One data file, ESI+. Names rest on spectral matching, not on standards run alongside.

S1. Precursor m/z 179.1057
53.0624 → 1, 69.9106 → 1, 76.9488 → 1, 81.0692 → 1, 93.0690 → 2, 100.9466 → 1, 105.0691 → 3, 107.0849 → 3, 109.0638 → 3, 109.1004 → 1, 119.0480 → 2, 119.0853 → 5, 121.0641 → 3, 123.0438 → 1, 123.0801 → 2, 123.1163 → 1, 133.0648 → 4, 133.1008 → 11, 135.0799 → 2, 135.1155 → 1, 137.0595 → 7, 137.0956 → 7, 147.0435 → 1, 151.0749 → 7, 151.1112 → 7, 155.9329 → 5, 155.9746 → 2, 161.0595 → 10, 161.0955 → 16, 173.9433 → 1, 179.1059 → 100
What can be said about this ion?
Composition C11H15O2+; not identified further. Retention time: 4.4 min.
Peaks: 81.0692 C6H9+ (loss of C5H6O2); 93.0690 C7H9+ (loss of C4H6O2); 105.0691 C8H9+ (loss of C3H6O2); 107.0849 C8H11+ (loss of C3H4O2); 109.0638 C7H9O+ (loss of C4H6O); 109.1004 C8H13+ (loss of C3H2O2); 119.0480 C8H7O+ (loss of C3H8O); 119.0853 C9H11+ (loss of C2H4O2); 121.0641 C8H9O+ (loss of C3H6O); 123.0438 C7H7O2+ (loss of C4H8); 123.0801 C8H11O+ (loss of C3H4O); 123.1163 C9H15+ (loss of C2O2); 133.0648 C9H9O+ (loss of C2H6O); 133.1008 C10H13+ (loss of CH2O2); 135.0799 C9H11O+ (loss of C2H4O); 135.1155 C10H15+ (loss of CO2); 137.0595 C8H9O2+ (loss of C3H6); 137.0956 C9H13O+ (loss of C2H2O); 151.0749 C9H11O2+ (loss of C2H4); 151.1112 C10H15O+ (loss of CO); 161.0955 C11H13O+ (loss of H2O); 179.1059 C11H15O2+ precursor

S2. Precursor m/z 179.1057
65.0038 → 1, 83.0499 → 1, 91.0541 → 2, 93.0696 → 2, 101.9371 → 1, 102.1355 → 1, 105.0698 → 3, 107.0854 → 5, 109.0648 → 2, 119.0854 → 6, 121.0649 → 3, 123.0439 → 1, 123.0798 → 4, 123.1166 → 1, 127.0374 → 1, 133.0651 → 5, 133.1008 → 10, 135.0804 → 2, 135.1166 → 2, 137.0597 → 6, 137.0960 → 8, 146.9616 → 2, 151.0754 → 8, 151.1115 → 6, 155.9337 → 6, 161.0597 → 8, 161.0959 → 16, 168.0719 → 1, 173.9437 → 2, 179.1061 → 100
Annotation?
Composition C11H15O2+; not identified further. Retention time: 4.4 min.
Peaks: 91.0541 C7H7+ (loss of C4H8O2); 93.0696 C7H9+ (loss of C4H6O2); 105.0698 C8H9+ (loss of C3H6O2); 107.0854 C8H11+ (loss of C3H4O2); 109.0648 C7H9O+ (loss of C4H6O); 119.0854 C9H11+ (loss of C2H4O2); 121.0649 C8H9O+ (loss of C3H6O); 123.0439 C7H7O2+ (loss of C4H8); 123.0798 C8H11O+ (loss of C3H4O); 123.1166 C9H15+ (loss of C2O2); 133.0651 C9H9O+ (loss of C2H6O); 133.1008 C10H13+ (loss of CH2O2); 135.0804 C9H11O+ (loss of C2H4O); 135.1166 C10H15+ (loss of CO2); 137.0597 C8H9O2+ (loss of C3H6); 137.0960 C9H13O+ (loss of C2H2O); 151.0754 C9H11O2+ (loss of C2H4); 151.1115 C10H15O+ (loss of CO); 161.0959 C11H13O+ (loss of H2O); 179.1061 C11H15O2+ precursor

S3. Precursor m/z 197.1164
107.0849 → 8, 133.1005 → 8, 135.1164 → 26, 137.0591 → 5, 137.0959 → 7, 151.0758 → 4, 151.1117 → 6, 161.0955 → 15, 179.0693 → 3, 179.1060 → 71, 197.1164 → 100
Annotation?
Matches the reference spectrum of Loliolide. Formula C11H16O3, ion [M+H]+, structure CC1(C)CC(O)CC2(C)OC(=O)C=C12. Retention time: 4.5 min.
Peaks: 107.0849 C8H11+ (loss of C3H6O3); 133.1005 C10H13+ (loss of CH2O2 + H2O); 135.1164 C10H15+ (loss of CH2O3); 137.0591 C8H9O2+ (loss of C3H8O); 137.0959 C9H13O+ (loss of C2H4O2); 151.1117 C10H15O+ (loss of CH2O2); 161.0955 C11H13O+ (loss of 2 H2O); 179.1060 C11H15O2+ (loss of H2O); 197.1164 C11H17O3+ precursor

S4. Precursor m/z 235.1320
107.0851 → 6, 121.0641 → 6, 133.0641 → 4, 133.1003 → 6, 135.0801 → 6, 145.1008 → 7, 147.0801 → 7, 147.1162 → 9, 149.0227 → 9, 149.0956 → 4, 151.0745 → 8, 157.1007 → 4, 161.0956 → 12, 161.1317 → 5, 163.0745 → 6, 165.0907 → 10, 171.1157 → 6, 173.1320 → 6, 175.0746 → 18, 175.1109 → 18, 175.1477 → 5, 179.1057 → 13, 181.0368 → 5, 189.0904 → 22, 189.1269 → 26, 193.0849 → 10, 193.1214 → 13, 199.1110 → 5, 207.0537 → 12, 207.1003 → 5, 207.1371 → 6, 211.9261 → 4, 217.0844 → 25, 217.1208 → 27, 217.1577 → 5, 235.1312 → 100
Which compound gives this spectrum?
Composition C14H19O3+; not identified further. Retention time: 4.5 min.
Peaks: 107.0851 C8H11+; 121.0641 C8H9O+; 133.0641 C9H9O+; 133.1003 C10H13+; 135.0801 C9H11O+; 145.1008 C11H13+ (loss of C3H6O3); 147.0801 C10H11O+ (loss of C4H8O2); 147.1162 C11H15+ (loss of C3H4O3); 149.0227 C8H5O3+ (loss of C6H14); 149.0956 C10H13O+ (loss of C4H6O2); 151.0745 C9H11O2+ (loss of C5H8O); 157.1007 C12H13+ (loss of C2H6O3); 161.0956 C11H13O+ (loss of C3H6O2); 161.1317 C12H17+ (loss of C2H2O3); 163.0745 C10H11O2+ (loss of C4H8O); 165.0907 C10H13O2+ (loss of C4H6O); 171.1157 C13H15+ (loss of CH2O2 + H2O); 173.1320 C13H17+ (loss of CH2O3); 175.0746 C11H11O2+ (loss of C3H8O); 175.1109 C12H15O+ (loss of C2H4O2); 179.1057 C11H15O2+ (loss of C3H4O); 189.0904 C12H13O2+ (loss of C2H6O); 189.1269 C13H17O+ (loss of CH2O2); 193.0849 C11H13O3+ (loss of C3H6); 193.1214 C12H17O2+ (loss of C2H2O); 199.1110 C14H15O+ (loss of 2 H2O); 207.1003 C12H15O3+ (loss of C2H4); 207.1371 C13H19O2+ (loss of CO); 217.1208 C14H17O2+ (loss of H2O); 235.1312 C14H19O3+ precursor

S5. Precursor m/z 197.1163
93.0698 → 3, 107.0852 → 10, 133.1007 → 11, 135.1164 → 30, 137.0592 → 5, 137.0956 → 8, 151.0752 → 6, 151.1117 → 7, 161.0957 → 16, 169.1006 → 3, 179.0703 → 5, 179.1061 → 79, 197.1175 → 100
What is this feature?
[M+H]+ of Loliolide (C11H16O3); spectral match. CC1(C)CC(O)CC2(C)OC(=O)C=C12. Class: Organoheterocyclic compounds / Benzofurans. Retention time: 4.5 min.
Peaks: 93.0698 C7H9+; 107.0852 C8H11+ (loss of C3H6O3); 133.1007 C10H13+ (loss of CH2O2 + H2O); 135.1164 C10H15+ (loss of CH2O3); 137.0592 C8H9O2+ (loss of C3H8O); 137.0956 C9H13O+ (loss of C2H4O2); 151.0752 C9H11O2+ (loss of C2H6O); 151.1117 C10H15O+ (loss of CH2O2); 161.0957 C11H13O+ (loss of 2 H2O); 179.1061 C11H15O2+ (loss of H2O); 197.1175 C11H17O3+ precursor

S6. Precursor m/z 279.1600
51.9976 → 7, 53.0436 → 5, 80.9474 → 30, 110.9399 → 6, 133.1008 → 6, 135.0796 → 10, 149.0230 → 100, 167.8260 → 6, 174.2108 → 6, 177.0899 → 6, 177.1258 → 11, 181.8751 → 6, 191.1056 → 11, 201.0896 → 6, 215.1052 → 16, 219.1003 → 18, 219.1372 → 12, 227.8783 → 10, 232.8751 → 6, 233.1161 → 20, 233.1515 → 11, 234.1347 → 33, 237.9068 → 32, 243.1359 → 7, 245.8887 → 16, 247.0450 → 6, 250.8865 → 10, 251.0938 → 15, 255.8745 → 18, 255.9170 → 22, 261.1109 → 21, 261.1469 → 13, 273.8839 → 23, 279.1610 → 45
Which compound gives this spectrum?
Not annotated. Retention time: 4.6 min.

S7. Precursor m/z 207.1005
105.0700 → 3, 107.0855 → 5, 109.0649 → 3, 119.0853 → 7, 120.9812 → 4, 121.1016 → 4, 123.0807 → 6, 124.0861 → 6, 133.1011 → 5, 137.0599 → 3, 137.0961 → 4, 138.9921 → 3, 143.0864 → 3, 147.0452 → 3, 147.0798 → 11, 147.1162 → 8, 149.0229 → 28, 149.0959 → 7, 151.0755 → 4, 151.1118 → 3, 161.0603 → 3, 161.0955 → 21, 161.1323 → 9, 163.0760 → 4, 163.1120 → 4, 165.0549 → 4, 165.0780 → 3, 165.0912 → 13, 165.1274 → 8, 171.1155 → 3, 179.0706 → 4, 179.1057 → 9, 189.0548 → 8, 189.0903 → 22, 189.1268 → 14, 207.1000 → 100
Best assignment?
Composition C12H15O3+; not identified further. Retention time: 4.6 min.
Peaks: 105.0700 C8H9+; 107.0855 C8H11+; 109.0649 C7H9O+ (loss of C5H6O2); 119.0853 C9H11+ (loss of C3H4O3); 121.1016 C9H13+ (loss of C3H2O3); 123.0807 C8H11O+ (loss of C4H4O2); 133.1011 C10H13+ (loss of C2H2O3); 137.0599 C8H9O2+ (loss of C4H6O); 137.0961 C9H13O+ (loss of C3H2O2); 147.0798 C10H11O+ (loss of C2H4O2); 149.0229 C8H5O3+ (loss of C4H10); 149.0959 C10H13O+ (loss of C2H2O2); 151.0755 C9H11O2+ (loss of C3H4O); 151.1118 C10H15O+ (loss of C2O2); 161.0955 C11H13O+ (loss of CH2O2); 163.1120 C11H15O+ (loss of CO2); 165.0549 C9H9O3+ (loss of C3H6); 165.0912 C10H13O2+ (loss of C2H2O); 179.0706 C10H11O3+ (loss of C2H4); 179.1057 C11H15O2+ (loss of CO); 189.0903 C12H13O2+ (loss of H2O); 207.1000 C12H15O3+ precursor

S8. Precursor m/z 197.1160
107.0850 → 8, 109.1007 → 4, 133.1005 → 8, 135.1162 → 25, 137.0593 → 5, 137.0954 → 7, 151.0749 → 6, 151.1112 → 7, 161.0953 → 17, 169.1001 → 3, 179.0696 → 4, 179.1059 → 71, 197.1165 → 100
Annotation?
Level 3: C11H16O3 | [M+H]+ | Loliolide or isomer | CC1(C)CC(O)CC2(C)OC(=O)C=C12. Retention time: 4.7 min.
Peaks: 107.0850 C8H11+ (loss of C3H6O3); 109.1007 C8H13+ (loss of C3H4O3); 133.1005 C10H13+ (loss of CH2O2 + H2O); 135.1162 C10H15+ (loss of CH2O3); 137.0593 C8H9O2+ (loss of C3H8O); 137.0954 C9H13O+ (loss of C2H4O2); 151.0749 C9H11O2+ (loss of C2H6O); 151.1112 C10H15O+ (loss of CH2O2); 161.0953 C11H13O+ (loss of 2 H2O); 179.1059 C11H15O2+ (loss of H2O); 197.1165 C11H17O3+ precursor

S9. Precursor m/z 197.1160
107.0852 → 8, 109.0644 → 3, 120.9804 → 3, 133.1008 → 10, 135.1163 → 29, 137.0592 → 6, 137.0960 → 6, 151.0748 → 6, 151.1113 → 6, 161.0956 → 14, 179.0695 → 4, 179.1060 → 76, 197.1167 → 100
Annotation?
[M+H]+ of C11H16O3. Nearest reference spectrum Loliolide, CC1(C)CC(O)CC2(C)OC(=O)C=C12; the fit is partial, so an isomer is as likely. Retention time: 4.7 min.
Peaks: 107.0852 C8H11+ (loss of C3H6O3); 109.0644 C7H9O+ (loss of C4H8O2); 133.1008 C10H13+ (loss of CH2O2 + H2O); 135.1163 C10H15+ (loss of CH2O3); 137.0592 C8H9O2+ (loss of C3H8O); 137.0960 C9H13O+ (loss of C2H4O2); 151.0748 C9H11O2+ (loss of C2H6O); 151.1113 C10H15O+ (loss of CH2O2); 161.0956 C11H13O+ (loss of 2 H2O); 179.1060 C11H15O2+ (loss of H2O); 197.1167 C11H17O3+ precursor

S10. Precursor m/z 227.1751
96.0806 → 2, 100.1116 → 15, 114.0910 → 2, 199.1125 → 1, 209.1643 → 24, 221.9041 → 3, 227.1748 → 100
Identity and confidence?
Likely formula C12H22N2O2 ([M+H]+, ion C12H23N2O2+). Retention time: 4.8 min.
Peaks: 96.0806 C6H10N+; 100.1116 C6H14N+; 114.0910 C6H12NO+; 209.1643 C12H21N2O+ (loss of H2O); 227.1748 C12H23N2O2+ precursor
Possible structures for C12H22N2O2 [M+H]+ (probability): 1,8-diazacyclotetradeca-7,14-diene-7,14-diol, OC1=NCCCCCC(O)=NCCCCC1 0.40; 1,8-diazacyclotetradecane-2,7-dione, O=C1CCCCC(=O)NCCCCCCN1 0.11; 6-(3,4,5,6-tetrahydro-2H-azepin-7-ylamino)hexanoic acid, O=C(O)CCCCCNC1=NCCCCC1 0.06; not listed 0.43

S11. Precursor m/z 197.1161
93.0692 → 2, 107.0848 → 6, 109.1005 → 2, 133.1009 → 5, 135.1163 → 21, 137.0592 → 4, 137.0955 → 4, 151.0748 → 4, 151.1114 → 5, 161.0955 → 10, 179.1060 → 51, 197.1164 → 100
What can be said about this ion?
Loliolide, C11H16O3, [M+H]+, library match (level 2). SMILES CC1(C)CC(O)CC2(C)OC(=O)C=C12. Retention time: 5.0 min.
Peaks: 93.0692 C7H9+; 107.0848 C8H11+ (loss of C3H6O3); 109.1005 C8H13+ (loss of C3H4O3); 133.1009 C10H13+ (loss of CH2O2 + H2O); 135.1163 C10H15+ (loss of CH2O3); 137.0592 C8H9O2+ (loss of C3H8O); 137.0955 C9H13O+ (loss of C2H4O2); 151.0748 C9H11O2+ (loss of C2H6O); 151.1114 C10H15O+ (loss of CH2O2); 161.0955 C11H13O+ (loss of 2 H2O); 179.1060 C11H15O2+ (loss of H2O); 197.1164 C11H17O3+ precursor

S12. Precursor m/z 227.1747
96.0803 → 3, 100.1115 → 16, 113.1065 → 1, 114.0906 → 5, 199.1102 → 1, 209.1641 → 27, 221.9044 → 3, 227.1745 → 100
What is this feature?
Composition C12H23N2O2+; not identified further. Retention time: 5.4 min.
Peaks: 96.0803 C6H10N+; 100.1115 C6H14N+; 113.1065 C6H13N2+; 114.0906 C6H12NO+; 209.1641 C12H21N2O+ (loss of H2O); 227.1745 C12H23N2O2+ precursor

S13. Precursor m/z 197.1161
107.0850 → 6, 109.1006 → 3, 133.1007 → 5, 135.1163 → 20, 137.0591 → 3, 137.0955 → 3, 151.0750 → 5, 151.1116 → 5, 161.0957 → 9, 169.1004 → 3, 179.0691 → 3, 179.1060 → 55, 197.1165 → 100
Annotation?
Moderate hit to Loliolide, CC1(C)CC(O)CC2(C)OC(=O)C=C12; C11H16O3 as [M+H]+. The formula is firmer than the structure. Belongs to Organoheterocyclic compounds > Benzofurans. Retention time: 5.4 min.
Peaks: 107.0850 C8H11+ (loss of C3H6O3); 109.1006 C8H13+ (loss of C3H4O3); 133.1007 C10H13+ (loss of CH2O2 + H2O); 135.1163 C10H15+ (loss of CH2O3); 137.0591 C8H9O2+ (loss of C3H8O); 137.0955 C9H13O+ (loss of C2H4O2); 151.0750 C9H11O2+ (loss of C2H6O); 151.1116 C10H15O+ (loss of CH2O2); 161.0957 C11H13O+ (loss of 2 H2O); 179.1060 C11H15O2+ (loss of H2O); 197.1165 C11H17O3+ precursor

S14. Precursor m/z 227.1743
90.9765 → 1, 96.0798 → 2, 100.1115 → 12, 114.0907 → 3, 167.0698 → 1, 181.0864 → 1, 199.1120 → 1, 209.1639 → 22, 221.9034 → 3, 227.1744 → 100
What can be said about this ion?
Likely formula C12H22N2O2 ([M+H]+, ion C12H23N2O2+). Retention time: 5.5 min.
Peaks: 96.0798 C6H10N+; 100.1115 C6H14N+; 114.0907 C6H12NO+; 209.1639 C12H21N2O+ (loss of H2O); 227.1744 C12H23N2O2+ precursor
Possible structures for C12H22N2O2 [M+H]+ (probability): 1,8-diazacyclotetradeca-7,14-diene-7,14-diol, OC1=NCCCCCC(O)=NCCCCC1 0.40; 1,8-diazacyclotetradecane-2,7-dione, O=C1CCCCC(=O)NCCCCCCN1 0.11; 6-(3,4,5,6-tetrahydro-2H-azepin-7-ylamino)hexanoic acid, O=C(O)CCCCCNC1=NCCCCC1 0.06; not listed 0.43

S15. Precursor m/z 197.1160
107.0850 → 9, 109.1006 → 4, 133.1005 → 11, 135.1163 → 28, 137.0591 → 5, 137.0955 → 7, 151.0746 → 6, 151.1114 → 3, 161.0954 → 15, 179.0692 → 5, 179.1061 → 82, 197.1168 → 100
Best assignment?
Tentative: Loliolide (C11H16O3, [M+H]+), CC1(C)CC(O)CC2(C)OC(=O)C=C12, or a close isomer. (Organoheterocyclic compounds / Benzofurans). Retention time: 5.5 min.
Peaks: 107.0850 C8H11+ (loss of C3H6O3); 109.1006 C8H13+ (loss of C3H4O3); 133.1005 C10H13+ (loss of CH2O2 + H2O); 135.1163 C10H15+ (loss of CH2O3); 137.0591 C8H9O2+ (loss of C3H8O); 137.0955 C9H13O+ (loss of C2H4O2); 151.0746 C9H11O2+ (loss of C2H6O); 151.1114 C10H15O+ (loss of CH2O2); 161.0954 C11H13O+ (loss of 2 H2O); 179.1061 C11H15O2+ (loss of H2O); 197.1168 C11H17O3+ precursor

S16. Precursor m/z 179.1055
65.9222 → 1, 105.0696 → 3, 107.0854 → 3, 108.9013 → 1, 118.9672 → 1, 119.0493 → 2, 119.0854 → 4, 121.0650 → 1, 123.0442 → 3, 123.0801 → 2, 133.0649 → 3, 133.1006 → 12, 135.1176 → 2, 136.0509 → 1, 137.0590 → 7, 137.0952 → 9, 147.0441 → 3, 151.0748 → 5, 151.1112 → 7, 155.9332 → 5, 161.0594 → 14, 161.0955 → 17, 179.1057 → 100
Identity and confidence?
Composition C11H15O2+; not identified further. Retention time: 5.5 min.
Peaks: 105.0696 C8H9+ (loss of C3H6O2); 107.0854 C8H11+ (loss of C3H4O2); 119.0493 C8H7O+ (loss of C3H8O); 119.0854 C9H11+ (loss of C2H4O2); 121.0650 C8H9O+ (loss of C3H6O); 123.0442 C7H7O2+ (loss of C4H8); 123.0801 C8H11O+ (loss of C3H4O); 133.0649 C9H9O+ (loss of C2H6O); 133.1006 C10H13+ (loss of CH2O2); 137.0590 C8H9O2+ (loss of C3H6); 137.0952 C9H13O+ (loss of C2H2O); 151.0748 C9H11O2+ (loss of C2H4); 151.1112 C10H15O+ (loss of CO); 161.0955 C11H13O+ (loss of H2O); 179.1057 C11H15O2+ precursor

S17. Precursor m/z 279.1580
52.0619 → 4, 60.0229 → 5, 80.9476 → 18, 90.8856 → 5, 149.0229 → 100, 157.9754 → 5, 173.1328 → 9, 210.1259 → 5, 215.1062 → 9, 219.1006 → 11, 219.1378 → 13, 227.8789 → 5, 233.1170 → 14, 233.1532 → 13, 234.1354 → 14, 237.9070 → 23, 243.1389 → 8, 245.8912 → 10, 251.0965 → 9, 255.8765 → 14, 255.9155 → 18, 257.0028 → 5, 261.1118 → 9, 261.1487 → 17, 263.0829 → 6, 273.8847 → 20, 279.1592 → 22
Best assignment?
Likely formula C16H22O4 ([M+H]+, ion C16H23O4+). Class: Benzene and substituted derivatives. Retention time: 5.7 min.
Peaks: 149.0229 C8H5O3+; 173.1328 C13H17+; 215.1062 C14H15O2+ (loss of C2H8O2); 219.1006 C13H15O3+ (loss of C3H8O); 219.1378 C14H19O2+ (loss of C2H4O2); 233.1170 C14H17O3+ (loss of C2H6O); 233.1532 C15H21O2+ (loss of CH2O2); 261.1487 C16H21O3+ (loss of H2O); 279.1592 C16H23O4+ precursor
Possible structures for C16H22O4 [M+H]+ (probability): Dibutyl phthalate, CCCCOC(=O)c1ccccc1C(=O)OCCCC 0.30; Diisobutyl phthalate, CC(C)COC(=O)c1ccccc1C(=O)OCC(C)C 0.09; MEHP, CCCCC(CC)COC(=O)c1ccccc1C(=O)O 0.03; Octyl hydrogen phthalate, CCCCCCCCOC(=O)c1ccccc1C(=O)O 0.03; not listed 0.55

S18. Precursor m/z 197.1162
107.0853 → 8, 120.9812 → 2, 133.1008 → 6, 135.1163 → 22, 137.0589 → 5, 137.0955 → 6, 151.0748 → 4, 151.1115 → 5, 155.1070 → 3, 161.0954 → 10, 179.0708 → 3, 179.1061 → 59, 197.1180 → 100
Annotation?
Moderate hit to Loliolide, CC1(C)CC(O)CC2(C)OC(=O)C=C12; C11H16O3 as [M+H]+. The formula is firmer than the structure. (Benzofurans). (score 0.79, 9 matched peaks). Retention time: 5.7 min.
Peaks: 107.0853 C8H11+ (loss of C3H6O3); 133.1008 C10H13+ (loss of CH2O2 + H2O); 135.1163 C10H15+ (loss of CH2O3); 137.0589 C8H9O2+ (loss of C3H8O); 137.0955 C9H13O+ (loss of C2H4O2); 151.0748 C9H11O2+ (loss of C2H6O); 151.1115 C10H15O+ (loss of CH2O2); 161.0954 C11H13O+ (loss of 2 H2O); 179.1061 C11H15O2+ (loss of H2O); 197.1180 C11H17O3+ precursor

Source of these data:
Acquired on: LTQ Orbitrap Elite
Study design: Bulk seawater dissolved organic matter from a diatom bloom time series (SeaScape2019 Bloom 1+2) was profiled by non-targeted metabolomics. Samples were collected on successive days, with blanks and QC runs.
Run type: blank
Dataset: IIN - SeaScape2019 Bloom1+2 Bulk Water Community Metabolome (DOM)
